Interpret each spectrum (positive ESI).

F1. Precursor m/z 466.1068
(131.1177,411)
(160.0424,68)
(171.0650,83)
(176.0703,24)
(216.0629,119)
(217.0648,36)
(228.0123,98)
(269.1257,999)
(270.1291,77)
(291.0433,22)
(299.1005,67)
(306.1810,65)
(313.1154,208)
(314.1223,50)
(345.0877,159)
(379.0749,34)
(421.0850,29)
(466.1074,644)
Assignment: No annotation. RT 133 s.

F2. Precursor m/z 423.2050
(120.0806,63) C8H10N+
(128.0525,46) C6H10NS+
(128.1181,51) C6H14N3+
(129.1020,209) C6H13N2O+
(146.1286,130) C6H16N3O+
(160.0424,195) C6H10NO2S+
(174.0580,71) C7H12NO2S+
(175.0863,107) C10H11N2O+
(176.0703,142) C10H10NO2+
(217.0638,267)
(220.0423,105) C11H10NO2S+
(246.1597,108) C14H20N3O+
(247.1437,223) C14H19N2O2+
(264.1703,999) C14H22N3O2+
(265.1739,102)
(309.1265,67) C15H21N2O3S+
(335.1058,41) C16H19N2O4S+ (loss of C4H12N2)
(423.2054,778) precursor
Assignment: Likely formula C20H30N4O4S ([M+H]+, ion C20H31N4O4S+). Class: Carboxylic acids and derivatives. Estimated probability 0.92. RT 139 s.
Candidates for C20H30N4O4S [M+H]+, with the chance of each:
- 0.19 CC1(C)SC(C(NC(=O)Cc2ccccc2)C(=O)NCCCCN)NC1C(=O)O (in silico)
- 0.08 ampicilloyl-butylamine, CCCCNC(=O)C(NC(=O)C(N)c1ccccc1)C1NC(C(=O)O)C(C)(C)S1
- 0.73 none of these

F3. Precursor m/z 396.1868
(108.0441,18) C6H6NO+
(109.0283,21) C6H5O2+
(120.0806,52) C8H10N+
(126.0547,75) C6H8NO2+
(144.0653,109) C6H10NO3+
(148.0754,17) C9H10NO+
(151.0502,12) C7H7N2O2+
(161.0916,22) C6H13N2O3+
(168.0765,10) C7H10N3O2+
(169.0605,28) C7H9N2O3+
(176.0703,61) C10H10NO2+
(179.1023,160) C6H15N2O4+
(186.0871,27) C7H12N3O3+
(204.0975,105) C7H14N3O4+
(221.1244,55) C7H17N4O4+
(378.1767,13) C17H24N5O5+ (loss of H2O)
(379.1612,20) C17H23N4O6+ (loss of NH3)
(396.1873,999) precursor
Assignment: Likely formula C17H25N5O6 ([M+H]+, ion C17H26N5O6+). Class: Carboxylic acids and derivatives. Estimated probability 0.97. RT 145 s.

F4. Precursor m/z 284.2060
(103.0752,999) C5H11O2+
(104.0785,29)
(133.0857,39)
(147.1013,330) C7H15O3+
(267.1798,125) C12H27O6+ (loss of NH3)
(284.2063,54) precursor
Assignment: Likely formula C12H26O6 ([M+NH4]+, ion C12H30NO6+). Class: Organooxygen compounds. Estimated probability 0.99. RT 148 s.
Candidates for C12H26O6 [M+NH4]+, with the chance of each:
- 0.30 2,5,8,11,14,17-Hexaoxaoctadecane, COCCOCCOCCOCCOCCOC
- 0.13 COCCOCCOCCOCCOCCCO
- 0.04 COCCOCCOCCOCCOCC(C)O
- 0.53 none of these

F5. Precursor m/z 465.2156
(114.0370,23)
(120.0806,21)
(131.1176,999) C6H15N2O+
(132.1208,36)
(160.0424,185) C6H10NO2S+
(176.0703,111) C10H10NO2+
(188.1390,46) C8H18N3O2+
(217.0638,95)
(220.0423,42) C11H10NO2S+
(306.1807,315) C16H24N3O3+
(307.1841,33)
(335.1054,28)
(465.2159,94) precursor
Assignment: Likely formula C22H32N4O5S ([M+H]+, ion C22H33N4O5S+). Class: Carboxylic acids and derivatives. Estimated probability 0.94. RT 159 s.
Candidates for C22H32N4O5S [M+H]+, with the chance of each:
- 0.12 CC1(C)SC(C(NC(=O)Cc2ccccc2)C(=O)N2CCN(CCO)CC2)NC1C(=O)O (in silico)
- 0.06 CC1(C)SC(C(NC(=O)Cc2ccccc2)C(=O)NCCCCCNC=O)NC1C(=O)O (in silico)
- 0.82 none of these

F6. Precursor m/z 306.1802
(114.0371,73)
(114.0547,21)
(120.0806,61) C8H10N+
(131.1177,999) C6H15N2O+
(132.1210,37)
(148.0755,27)
(160.0424,241)
(176.0704,56) C10H10NO2+
(188.1391,95) C8H18N3O2+
(217.0641,24)
(306.1807,317) precursor
Assignment: Likely formula C16H23N3O3 ([M+H]+, ion C16H24N3O3+). Estimated probability 0.98. RT 160 s.

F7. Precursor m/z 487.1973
(131.1177,44) C6H15N2O+
(147.0659,22)
(153.0997,40) C6H14N2NaO+
(160.0422,27)
(182.0243,34)
(198.0521,43) C10H9NNaO2+
(234.1212,44) C10H17N3NaO2+
(267.0226,23)
(279.1101,266)
(291.1786,49)
(308.1398,131)
(328.1630,250) C16H23N3NaO3+
(329.1660,29)
(357.0875,88) C16H18N2NaO4S+
(409.2205,940) C21H30N4NaO3+ (loss of CH2O2S)
(410.2241,105)
(443.2075,34)
(487.1980,999) precursor
Assignment: Likely formula C22H32N4O5S ([M+Na]+, ion C22H32N4NaO5S+). Class: Carboxylic acids and derivatives. Estimated probability 0.93. RT 161 s.
Candidates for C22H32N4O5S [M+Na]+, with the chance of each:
- 0.07 CC1(C)SC(C(NC(=O)Cc2ccccc2)C(=O)NCCCCCNC=O)NC1C(=O)O (in silico)
- 0.03 CC1(C)SC(C(NC(=O)Cc2ccccc2)C(=O)N2CCN(CCO)CC2)NC1C(=O)O (in silico)
- 0.90 none of these

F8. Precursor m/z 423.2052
(120.0806,58) C8H10N+
(128.0526,58) C6H10NS+
(128.1180,57) C6H14N3+
(129.1020,173) C6H13N2O+
(146.1285,159) C6H16N3O+
(160.0424,196) C6H10NO2S+
(174.0581,70) C7H12NO2S+
(175.0863,93) C10H11N2O+
(176.0703,157) C10H10NO2+
(217.0639,250)
(220.0423,110) C11H10NO2S+
(246.1597,94) C14H20N3O+
(247.1438,243) C14H19N2O2+
(264.1703,999) C14H22N3O2+
(265.1738,107)
(309.1262,54) C15H21N2O3S+
(335.1054,51) C16H19N2O4S+ (loss of C4H12N2)
(423.2054,739) precursor
Assignment: Likely formula C20H30N4O4S ([M+H]+, ion C20H31N4O4S+). Class: Carboxylic acids and derivatives. Estimated probability 0.92. RT 162 s.
Candidates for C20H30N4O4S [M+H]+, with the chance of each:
- 0.19 CC1(C)SC(C(NC(=O)Cc2ccccc2)C(=O)NCCCCN)NC1C(=O)O (in silico)
- 0.08 ampicilloyl-butylamine, CCCCNC(=O)C(NC(=O)C(N)c1ccccc1)C1NC(C(=O)O)C(C)(C)S1
- 0.73 none of these

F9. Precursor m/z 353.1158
(100.0392,142) C4H6NO2+
(102.0371,42) C4H8NS+
(114.0371,237) C5H8NS+
(128.0527,835) C6H10NS+
(136.0755,161) C8H10NO+
(146.0632,102) C6H12NOS+
(160.0425,999) C6H10NO2S+
(161.0458,53)
(164.0527,26)
(174.0582,995) C7H12NO2S+
(175.0620,49)
(177.1021,120) C10H13N2O+
(217.0639,128) C8H13N2O3S+
(220.0423,35)
(263.1210,185) C14H19N2OS+ (loss of C2H2O4)
(309.1264,442) C15H21N2O3S+ (loss of CO2)
(310.1302,52)
(353.1166,46) precursor
Assignment: Likely formula C16H20N2O5S ([M+H]+, ion C16H21N2O5S+). Class: Carboxylic acids and derivatives. Estimated probability 0.98. RT 180 s.
Candidates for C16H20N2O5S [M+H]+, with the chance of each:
- 0.62 Benzylpenicilloic acid, CC1(C)SC(C(NC(=O)Cc2ccccc2)C(=O)O)NC1C(=O)O
- 0.07 CC1(C)C(C(=O)O)N2C(=O)C(NC(=O)Cc3ccccc3)C2[SH]1O
- 0.31 none of these

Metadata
Sample origin: Mus musculus
MS platform: Q Exactive
Study design: Primary mouse neuronal cultures were fractionated by C18 reversed-phase chromatography and the collected fractions analysed by untargeted LC-MS/MS.
Method: Q Exactive, C18 reverse phase, ESI positive, data-dependent MS/MS
Extract: methanol-water (1:1), C18 fractions
Material: primary neuronal culture
Title: Mice neuronal culture C18-collected fractions
